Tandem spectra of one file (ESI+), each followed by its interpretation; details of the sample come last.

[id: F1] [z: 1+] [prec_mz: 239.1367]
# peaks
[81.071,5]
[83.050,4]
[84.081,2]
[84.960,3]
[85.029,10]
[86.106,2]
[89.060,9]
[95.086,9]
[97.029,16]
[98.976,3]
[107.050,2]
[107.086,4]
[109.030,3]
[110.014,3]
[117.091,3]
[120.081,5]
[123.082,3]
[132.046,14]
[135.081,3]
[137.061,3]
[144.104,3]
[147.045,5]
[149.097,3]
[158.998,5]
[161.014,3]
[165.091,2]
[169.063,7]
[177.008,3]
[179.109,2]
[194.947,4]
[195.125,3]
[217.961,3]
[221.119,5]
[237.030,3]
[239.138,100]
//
C10H20N2NaO3+; most likely C10H20N2O3 as [M+Na]+. No structure assigned. Likely class: Carboxylic acids and derivatives. Another ion of the same compound would help confirm this. It comes off at 1.8 min.
Peak assignments: m/z 81.071 C6H9+ (C4H11N2NaO3 lost) | m/z 83.050 C5H7O+ (C5H13N2NaO2 lost) | m/z 84.081 C5H10N+ (C5H10NNaO3 lost) | m/z 85.029 C4H5O2+ (C6H15N2NaO lost) | m/z 89.060 C4H9O2+ (C6H11N2NaO lost) | m/z 95.086 C7H11+ (C3H9N2NaO3 lost) | m/z 97.029 C5H5O2+ (C5H15N2NaO lost) | m/z 107.050 C7H7O+ (C3H13N2NaO2 lost) | m/z 107.086 C8H11+ (C2H9N2NaO3 lost) | m/z 117.091 C6H13O2+ (C4H7N2NaO lost) | m/z 120.081 C8H10N+ (C2H10NNaO3 lost) | m/z 123.082 C8H11O+ (C2H9N2NaO2 lost) | m/z 135.081 C9H11O+ (CH9N2NaO2 lost) | m/z 165.091 C10H13O2+ (H7N2NaO lost) | m/z 239.138 C10H20N2NaO3+ (precursor)

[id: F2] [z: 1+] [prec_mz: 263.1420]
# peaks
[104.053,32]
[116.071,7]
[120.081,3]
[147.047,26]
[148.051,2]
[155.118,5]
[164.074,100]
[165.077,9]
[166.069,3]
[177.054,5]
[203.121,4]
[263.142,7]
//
C11H23N2O3S+; most likely C11H22N2O3S as [M+H]+. No structure assigned. Likely class: Carboxylic acids and derivatives. It comes off at 1.8 min.
Peak assignments: m/z 104.053 C4H10NS+ (C7H13NO3 lost) | m/z 116.071 C5H10NO2+ (C6H13NOS lost) | m/z 147.047 C6H11O2S+ (C5H12N2O lost) | m/z 155.118 C8H15N2O+ (C3H8O2S lost) | m/z 164.074 C6H14NO2S+ (C5H9NO lost) | m/z 263.142 C11H23N2O3S+ (precursor)
Ranked candidates for C11H22N2O3S [M+H]+: 0.19 COC(=O)C(CCSC)NC(=O)C(N)C(C)C (in silico) | 0.81 not listed

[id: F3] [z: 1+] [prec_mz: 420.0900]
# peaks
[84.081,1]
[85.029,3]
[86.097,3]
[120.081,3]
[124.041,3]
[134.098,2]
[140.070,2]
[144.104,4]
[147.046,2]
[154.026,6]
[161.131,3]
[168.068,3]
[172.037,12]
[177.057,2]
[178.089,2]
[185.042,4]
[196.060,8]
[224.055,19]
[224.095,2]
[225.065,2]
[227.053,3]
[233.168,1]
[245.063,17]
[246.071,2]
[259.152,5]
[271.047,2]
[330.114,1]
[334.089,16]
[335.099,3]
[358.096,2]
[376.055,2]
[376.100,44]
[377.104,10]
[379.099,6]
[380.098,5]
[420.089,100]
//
C17H19NNaO10+; most likely C17H19NO10 as [M+Na]+. No structure assigned. It comes off at 1.9 min.
Peak assignments: m/z 85.029 C4H5O2+ | m/z 86.097 C5H12N+ | m/z 120.081 C8H10N+ | m/z 140.070 C7H10NO2+ | m/z 154.026 C8H5NNaO+ | m/z 172.037 C8H7NNaO2+ | m/z 185.042 C6H10NaO5+ | m/z 196.060 C9H10NO4+ | m/z 224.055 C10H10NO5+ (C7H9NaO5 lost) | m/z 227.053 C8H12NaO6+ (C9H7NO4 lost) | m/z 245.063 C8H14NaO7+ (C9H5NO3 lost) | m/z 271.047 C11H11O8+ (C6H8NNaO2 lost) | m/z 334.089 C14H17NNaO7+ (C3H2O3 lost) | m/z 376.100 C16H19NNaO8+ (CO2 lost) | m/z 380.098 C17H18NO9+ (HNaO lost) | m/z 420.089 C17H19NNaO10+ (precursor)
Ranked candidates for C17H19NO10 [M+Na]+: 0.11 O=C(O)CC(=O)OCC1OC(OC2C(O)=Nc3ccccc32)C(O)C(O)C1O (in silico) | 0.11 O=C(O)CC(=O)OCC1OC(Oc2cc3cc[nH]c3cc2O)C(O)C(O)C1O | 0.78 not listed

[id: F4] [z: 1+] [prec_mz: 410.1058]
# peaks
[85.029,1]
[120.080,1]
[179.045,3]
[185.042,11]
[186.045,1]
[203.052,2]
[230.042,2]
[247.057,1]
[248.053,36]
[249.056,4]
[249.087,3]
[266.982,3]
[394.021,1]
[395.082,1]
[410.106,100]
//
Composition C16H21NNaO10+; not identified further. Possibly formed in the source. It comes off at 1.9 min.
Peak assignments: m/z 185.042 C6H10NaO5+ | m/z 203.052 C6H12NaO6+ | m/z 230.042 C10H9NNaO4+ (C6H12O6 lost) | m/z 248.053 C10H11NNaO5+ (C6H10O5 lost) | m/z 410.106 C16H21NNaO10+ (precursor)

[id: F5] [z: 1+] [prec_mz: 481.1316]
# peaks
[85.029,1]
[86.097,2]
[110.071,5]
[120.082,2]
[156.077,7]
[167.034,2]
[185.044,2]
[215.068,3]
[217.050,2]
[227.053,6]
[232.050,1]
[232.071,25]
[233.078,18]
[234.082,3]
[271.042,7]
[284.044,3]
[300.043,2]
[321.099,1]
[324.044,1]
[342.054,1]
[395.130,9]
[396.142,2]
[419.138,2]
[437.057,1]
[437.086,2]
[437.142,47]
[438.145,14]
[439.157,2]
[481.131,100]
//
C20H26NaO12+; most likely C20H26O12 as [M+Na]+. No structure assigned. Likely class: Organooxygen compounds. It comes off at 2.0 min.
Peak assignments: m/z 167.034 C8H7O4+ | m/z 215.068 C11H12NaO3+ | m/z 227.053 C8H12NaO6+ | m/z 232.071 C11H13NaO4+• | m/z 233.078 C11H14NaO4+ | m/z 271.042 C9H12NaO8+ | m/z 395.130 C17H24NaO9+ (C3H2O3 lost) | m/z 437.142 C19H26NaO10+ (CO2 lost) | m/z 481.131 C20H26NaO12+ (precursor)
Ranked candidates for C20H26O12 [M+Na]+: 0.19 COc1cc(C=CCO)cc(OC)c1OC1OC(COC(=O)CC(=O)O)C(O)C(O)C1O (in silico) | 0.81 not listed

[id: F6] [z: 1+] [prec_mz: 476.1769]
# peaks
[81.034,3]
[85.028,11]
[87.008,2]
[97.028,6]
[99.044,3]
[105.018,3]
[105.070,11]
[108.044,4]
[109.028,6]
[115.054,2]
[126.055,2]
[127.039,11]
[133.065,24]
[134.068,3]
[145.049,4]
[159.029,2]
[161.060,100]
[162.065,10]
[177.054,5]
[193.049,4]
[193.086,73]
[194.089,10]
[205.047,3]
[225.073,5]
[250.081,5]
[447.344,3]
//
C20H30NO12+; most likely C20H26O12 as [M+NH4]+. No structure assigned. Likely class: Organooxygen compounds. It comes off at 2.0 min.
Peak assignments: m/z 85.028 C4H5O2+ | m/z 97.028 C5H5O2+ | m/z 105.070 C8H9+ | m/z 109.028 C6H5O2+ | m/z 127.039 C6H7O3+ | m/z 133.065 C9H9O+ | m/z 145.049 C6H9O4+ | m/z 161.060 C10H9O2+ | m/z 177.054 C10H9O3+ | m/z 193.049 C10H9O4+ | m/z 193.086 C11H13O3+
Ranked candidates for C20H26O12 [M+NH4]+: 0.20 COc1cc(C=CCO)cc(OC)c1OC1OC(COC(=O)CC(=O)O)C(O)C(O)C1O (in silico) | 0.80 not listed

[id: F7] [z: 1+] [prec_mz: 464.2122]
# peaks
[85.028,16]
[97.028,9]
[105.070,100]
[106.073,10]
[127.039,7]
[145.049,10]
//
C20H34NO11+; most likely C20H30O11 as [M+NH4]+. No structure assigned. It comes off at 2.1 min.
Peak assignments: m/z 85.028 C4H5O2+ | m/z 97.028 C5H5O2+ | m/z 105.070 C8H9+ | m/z 127.039 C6H7O3+ | m/z 145.049 C6H9O4+
Ranked candidates for C20H30O11 [M+NH4]+: 0.10 CC(OC1OC(COC2OC(CO)C(O)C(O)C2O)C(O)C(O)C1O)c1ccccc1 | 0.90 not listed

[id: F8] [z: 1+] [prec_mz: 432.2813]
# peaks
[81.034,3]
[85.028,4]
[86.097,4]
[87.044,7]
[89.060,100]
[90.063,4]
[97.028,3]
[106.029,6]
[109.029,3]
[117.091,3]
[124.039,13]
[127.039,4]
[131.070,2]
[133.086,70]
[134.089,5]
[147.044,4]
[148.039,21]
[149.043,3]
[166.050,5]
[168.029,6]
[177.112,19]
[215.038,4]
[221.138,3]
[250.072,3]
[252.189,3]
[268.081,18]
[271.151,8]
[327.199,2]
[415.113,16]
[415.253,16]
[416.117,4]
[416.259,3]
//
Composition C18H42NO10+; not identified further. Likely class: Organooxygen compounds. It comes off at 2.1 min.
Peak assignments: m/z 85.028 C4H5O2+ | m/z 87.044 C4H7O2+ | m/z 89.060 C4H9O2+ | m/z 127.039 C6H7O3+ | m/z 133.086 C6H13O3+ | m/z 147.044 C9H7O2+ | m/z 166.050 C8H8NO3+ | m/z 168.029 C7H6NO4+ | m/z 177.112 C8H17O4+ | m/z 415.253 C18H39O10+ (NH3 lost)

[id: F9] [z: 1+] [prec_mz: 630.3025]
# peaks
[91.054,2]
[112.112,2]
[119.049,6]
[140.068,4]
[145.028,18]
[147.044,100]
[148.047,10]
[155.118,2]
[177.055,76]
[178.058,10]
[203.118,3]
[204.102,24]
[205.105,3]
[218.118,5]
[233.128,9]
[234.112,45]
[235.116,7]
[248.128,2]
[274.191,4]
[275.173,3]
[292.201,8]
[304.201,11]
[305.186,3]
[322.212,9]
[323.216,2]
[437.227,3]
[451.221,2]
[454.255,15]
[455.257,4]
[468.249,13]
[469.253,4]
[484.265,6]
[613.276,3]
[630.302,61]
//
C32H44N3O10+; most likely C32H43N3O10 as [M+H]+. No structure assigned. Likely class: Cinnamic acids and derivatives. It comes off at 2.1 min.
Peak assignments: m/z 119.049 C8H7O+ | m/z 145.028 C9H5O2+ | m/z 147.044 C9H7O2+ | m/z 177.055 C10H9O3+ | m/z 204.102 C12H14NO2+ | m/z 218.118 C13H16NO2+ | m/z 233.128 C13H17N2O2+ | m/z 234.112 C13H16NO3+ | m/z 292.201 C16H26N3O2+ | m/z 304.201 C17H26N3O2+ | m/z 322.212 C17H28N3O3+ | m/z 454.255 C22H36N3O7+ (C10H8O3 lost) | m/z 468.249 C26H34N3O5+ (C6H10O5 lost) | m/z 484.265 C23H38N3O8+ (C9H6O2 lost) | m/z 630.302 C32H44N3O10+ (precursor)

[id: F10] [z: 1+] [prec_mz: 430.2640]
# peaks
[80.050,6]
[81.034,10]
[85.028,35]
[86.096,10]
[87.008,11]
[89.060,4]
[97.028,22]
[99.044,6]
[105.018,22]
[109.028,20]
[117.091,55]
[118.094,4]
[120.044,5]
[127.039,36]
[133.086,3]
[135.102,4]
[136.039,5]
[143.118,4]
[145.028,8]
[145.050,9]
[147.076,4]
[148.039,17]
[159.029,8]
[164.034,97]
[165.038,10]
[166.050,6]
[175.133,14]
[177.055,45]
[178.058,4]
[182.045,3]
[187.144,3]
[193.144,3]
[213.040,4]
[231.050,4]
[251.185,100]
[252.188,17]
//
Composition C18H40NO10+; not identified further. It comes off at 2.2 min.
Peak assignments: m/z 81.034 C5H5O+ | m/z 85.028 C4H5O2+ | m/z 87.008 C3H3O3+ | m/z 97.028 C5H5O2+ | m/z 99.044 C5H7O2+ | m/z 105.018 C3H5O4+ | m/z 109.028 C6H5O2+ | m/z 117.091 C6H13O2+ | m/z 127.039 C6H7O3+ | m/z 145.028 C9H5O2+ | m/z 145.050 C6H9O4+ | m/z 159.029 C6H7O5+ | m/z 164.034 C8H6NO3+ | m/z 166.050 C8H8NO3+ | m/z 175.133 C9H19O3+ | m/z 177.055 C10H9O3+ | m/z 213.040 C9H9O6+ | m/z 231.050 C9H11O7+ (C9H29NO3 lost) | m/z 251.185 C12H27O5+ (C6H13NO5 lost)

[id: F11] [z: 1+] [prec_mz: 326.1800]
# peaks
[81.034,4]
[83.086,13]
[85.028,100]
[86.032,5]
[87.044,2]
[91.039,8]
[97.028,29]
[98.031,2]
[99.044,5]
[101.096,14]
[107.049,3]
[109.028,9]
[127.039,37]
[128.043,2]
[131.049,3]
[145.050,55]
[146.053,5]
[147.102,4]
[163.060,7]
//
C13H28NO8+; most likely C13H24O8 as [M+NH4]+. No structure assigned. Likely class: Fatty Acyls. It comes off at 2.2 min.
Peak assignments: m/z 81.034 C5H5O+ | m/z 83.086 C6H11+ | m/z 85.028 C4H5O2+ | m/z 91.039 C3H7O3+ | m/z 97.028 C5H5O2+ | m/z 99.044 C5H7O2+ | m/z 101.096 C6H13O+ | m/z 109.028 C6H5O2+ | m/z 127.039 C6H7O3+ (C7H21NO5 lost) | m/z 145.050 C6H9O4+ (C7H19NO4 lost) | m/z 163.060 C6H11O5+ (C7H17NO3 lost)

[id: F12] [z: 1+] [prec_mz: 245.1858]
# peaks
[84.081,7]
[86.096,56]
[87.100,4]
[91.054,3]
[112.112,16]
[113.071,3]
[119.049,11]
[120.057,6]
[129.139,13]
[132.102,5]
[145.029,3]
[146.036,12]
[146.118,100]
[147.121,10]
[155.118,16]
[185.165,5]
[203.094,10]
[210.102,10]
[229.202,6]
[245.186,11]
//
C12H25N2O3+; most likely C12H24N2O3 as [M+H]+. No structure assigned. Likely class: Carboxylic acids and derivatives. It comes off at 2.2 min.
Peak assignments: m/z 84.081 C5H10N+ (C7H15NO3 lost) | m/z 86.096 C5H12N+ (C7H13NO3 lost) | m/z 112.112 C7H14N+ (C5H11NO3 lost) | m/z 119.049 C8H7O+ (C4H18N2O2 lost) | m/z 129.139 C7H17N2+ (C5H8O3 lost) | m/z 132.102 C6H14NO2+ (C6H11NO lost) | m/z 146.118 C7H16NO2+ (C5H9NO lost) | m/z 155.118 C8H15N2O+ (C4H10O2 lost) | m/z 185.165 C10H21N2O+ (C2H4O2 lost) | m/z 245.186 C12H25N2O3+ (precursor)

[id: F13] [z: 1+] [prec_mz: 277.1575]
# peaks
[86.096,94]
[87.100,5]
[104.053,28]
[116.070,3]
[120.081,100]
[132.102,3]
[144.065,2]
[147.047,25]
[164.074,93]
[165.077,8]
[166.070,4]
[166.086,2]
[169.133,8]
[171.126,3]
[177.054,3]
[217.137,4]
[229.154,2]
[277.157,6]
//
C12H25N2O3S+; most likely C12H24N2O3S as [M+H]+. No structure assigned. Likely class: Carboxylic acids and derivatives. It comes off at 2.2 min.
Peak assignments: m/z 86.096 C5H12N+ (C7H13NO3S lost) | m/z 104.053 C4H10NS+ (C8H15NO3 lost) | m/z 120.081 C8H10N+ (C4H15NO3S lost) | m/z 147.047 C6H11O2S+ (C6H14N2O lost) | m/z 164.074 C6H14NO2S+ (C6H11NO lost) | m/z 169.133 C9H17N2O+ (C3H8O2S lost) | m/z 217.137 C10H21N2OS+ (C2H4O2 lost) | m/z 277.157 C12H25N2O3S+ (precursor)
Ranked candidates for C12H24N2O3S [M+H]+: 0.12 COC(=O)C(CCSC)NC(=O)C(N)CC(C)C (in silico) | 0.88 not listed

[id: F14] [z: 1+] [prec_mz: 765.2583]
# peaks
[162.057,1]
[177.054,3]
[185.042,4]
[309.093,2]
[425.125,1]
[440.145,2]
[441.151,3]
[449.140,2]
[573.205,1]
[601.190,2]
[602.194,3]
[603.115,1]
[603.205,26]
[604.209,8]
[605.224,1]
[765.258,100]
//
[M+Na]+ of Eleutheroside E (C34H46O18); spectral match. C1(O)C(CO)OC(Oc2c(OC)cc(C3OCC4C(c5cc(OC)c(OC6OC(CO)C(O)C(O)C6O)c(OC)c5)OCC34)cc2OC)C(O)C1O A positional isomer or stereoisomer could give the same spectrum. It comes off at 2.3 min.
Peak assignments: m/z 185.042 C6H10NaO5+ | m/z 441.151 C22H26NaO8+ | m/z 449.140 C20H26NaO10+ | m/z 601.190 C28H34NaO13+ (C6H12O5 lost) | m/z 602.194 C28H35NaO13+• | m/z 603.205 C28H36NaO13+ (C6H10O5 lost) | m/z 765.258 C34H46NaO18+ (precursor)

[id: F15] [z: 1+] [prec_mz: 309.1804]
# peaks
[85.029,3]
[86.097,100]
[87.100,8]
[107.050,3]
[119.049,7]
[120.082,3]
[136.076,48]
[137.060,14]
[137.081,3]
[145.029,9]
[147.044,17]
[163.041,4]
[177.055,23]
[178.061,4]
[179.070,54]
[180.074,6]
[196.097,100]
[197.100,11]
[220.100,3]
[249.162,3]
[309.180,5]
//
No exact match. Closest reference: Ile-Tyr, CCC(C)C(N)C(=O)NC(Cc1ccc(O)cc1)C(=O)O ([M+H]+ 295.1652), shifted by +14.0157 (+CH2). Ion C16H25N2O4+, neutral C16H24N2O4. The formula is firmer than the structure. It comes off at 2.3 min.
Peak assignments: m/z 86.097 C5H12N+ | m/z 119.049 C8H7O+ (C8H18N2O3 lost) | m/z 136.076 C8H10NO+ (C8H15NO3 lost) | m/z 137.060 C8H9O2+ (C8H16N2O2 lost) | m/z 147.044 C9H7O2+ (C7H18N2O2 lost) | m/z 179.070 C10H11O3+ (C6H14N2O lost) | m/z 196.097 C10H14NO3+ (C6H11NO lost) | m/z 309.180 C16H25N2O4+ (precursor)

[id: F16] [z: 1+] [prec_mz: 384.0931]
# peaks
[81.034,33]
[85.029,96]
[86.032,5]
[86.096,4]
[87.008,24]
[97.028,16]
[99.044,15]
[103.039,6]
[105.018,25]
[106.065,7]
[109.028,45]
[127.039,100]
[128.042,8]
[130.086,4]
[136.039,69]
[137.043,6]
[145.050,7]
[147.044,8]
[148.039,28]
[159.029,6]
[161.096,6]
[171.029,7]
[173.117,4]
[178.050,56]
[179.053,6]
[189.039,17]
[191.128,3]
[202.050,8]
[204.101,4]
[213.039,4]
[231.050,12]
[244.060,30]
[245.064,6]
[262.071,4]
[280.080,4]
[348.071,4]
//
C16H18NO10+; most likely C16H17NO10 as [M+H]+. No structure assigned. It comes off at 2.3 min.
Peak assignments: m/z 81.034 C5H5O+ | m/z 85.029 C4H5O2+ | m/z 87.008 C3H3O3+ | m/z 97.028 C5H5O2+ | m/z 99.044 C5H7O2+ | m/z 103.039 C4H7O3+ | m/z 105.018 C3H5O4+ | m/z 106.065 C7H8N+ | m/z 109.028 C6H5O2+ | m/z 127.039 C6H7O3+ | m/z 130.086 C6H12NO2+ | m/z 136.039 C7H6NO2+ | m/z 145.050 C6H9O4+ | m/z 147.044 C9H7O2+ | m/z 148.039 C8H6NO2+ | m/z 159.029 C6H7O5+ | m/z 161.096 C11H13O+ | m/z 171.029 C7H7O5+ | m/z 178.050 C9H8NO3+ | m/z 189.039 C7H9O6+ (C9H9NO4 lost) | m/z 202.050 C11H8NO3+ (C5H10O7 lost) | m/z 204.101 C12H14NO2+ (C4H4O8 lost) | m/z 231.050 C9H11O7+ (C7H7NO3 lost) | m/z 244.060 C13H10NO4+ (C3H8O6 lost) | m/z 348.071 C16H14NO8+ (2 H2O lost)
Ranked candidates for C16H17NO10 [M+H]+: 0.15 O=C(O)CC(=O)OCC1OC(n2c(=O)oc3ccccc32)C(O)C(O)C1O (in silico) | 0.85 not listed

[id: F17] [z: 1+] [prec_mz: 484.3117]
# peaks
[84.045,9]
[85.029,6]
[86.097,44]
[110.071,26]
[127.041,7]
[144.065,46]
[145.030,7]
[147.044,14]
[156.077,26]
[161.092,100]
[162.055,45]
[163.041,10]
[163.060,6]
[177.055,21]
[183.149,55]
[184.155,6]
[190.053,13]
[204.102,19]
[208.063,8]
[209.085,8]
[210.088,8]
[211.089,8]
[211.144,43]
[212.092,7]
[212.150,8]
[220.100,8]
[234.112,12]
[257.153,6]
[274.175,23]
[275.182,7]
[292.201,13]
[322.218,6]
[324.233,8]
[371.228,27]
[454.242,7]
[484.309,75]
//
C23H42N5O6+; most likely C23H41N5O6 as [M+H]+. No structure assigned. It comes off at 2.3 min.
Peak assignments: m/z 84.045 C4H6NO+ | m/z 85.029 C4H5O2+ | m/z 86.097 C5H12N+ | m/z 110.071 C5H8N3+ | m/z 144.065 C6H10NO3+ | m/z 147.044 C9H7O2+ | m/z 156.077 C6H10N3O2+ | m/z 161.092 C6H13N2O3+ | m/z 162.055 C9H8NO2+ | m/z 177.055 C10H9O3+ | m/z 183.149 C10H19N2O+ | m/z 204.102 C12H14NO2+ | m/z 210.088 C9H12N3O3+ | m/z 211.144 C11H19N2O2+ | m/z 234.112 C13H16NO3+ | m/z 257.153 C17H21O2+ | m/z 274.175 C12H24N3O4+ | m/z 292.201 C16H26N3O2+ (C7H16N2O4 lost) | m/z 371.228 C17H31N4O5+ (C6H11NO lost) | m/z 484.309 C23H42N5O6+ (precursor)

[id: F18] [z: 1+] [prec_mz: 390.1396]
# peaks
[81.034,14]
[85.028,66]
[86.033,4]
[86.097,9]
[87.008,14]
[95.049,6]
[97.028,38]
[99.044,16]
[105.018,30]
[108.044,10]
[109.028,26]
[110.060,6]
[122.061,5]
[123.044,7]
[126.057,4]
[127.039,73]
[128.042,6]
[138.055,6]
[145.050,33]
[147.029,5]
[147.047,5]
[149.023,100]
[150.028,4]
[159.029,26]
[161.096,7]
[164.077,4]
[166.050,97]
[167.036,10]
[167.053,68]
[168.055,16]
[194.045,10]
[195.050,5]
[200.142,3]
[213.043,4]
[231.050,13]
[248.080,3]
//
Composition C16H24NO10+; not identified further. It comes off at 2.3 min.
Peak assignments: m/z 81.034 C5H5O+ | m/z 85.028 C4H5O2+ | m/z 87.008 C3H3O3+ | m/z 95.049 C6H7O+ | m/z 97.028 C5H5O2+ | m/z 99.044 C5H7O2+ | m/z 105.018 C3H5O4+ | m/z 109.028 C6H5O2+ | m/z 123.044 C7H7O2+ | m/z 127.039 C6H7O3+ | m/z 145.050 C6H9O4+ | m/z 147.029 C5H7O5+ | m/z 149.023 C8H5O3+ | m/z 159.029 C6H7O5+ | m/z 161.096 C11H13O+ | m/z 166.050 C8H8NO3+ | m/z 194.045 C9H8NO4+ (C7H16O6 lost) | m/z 195.050 C6H11O7+ (C10H13NO3 lost) | m/z 231.050 C9H11O7+ (C7H13NO3 lost)

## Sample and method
Organism or sample type: Zea mays with Bacillus subtilis
Mass spectrometer: Q-Exactive
Preparation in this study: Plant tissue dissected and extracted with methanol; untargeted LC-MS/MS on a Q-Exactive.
Extract: methanol
Material: corn plant tissue
Treatment: Bacillus subtilis inoculation
Study: Corn-Bacillus Interaction V
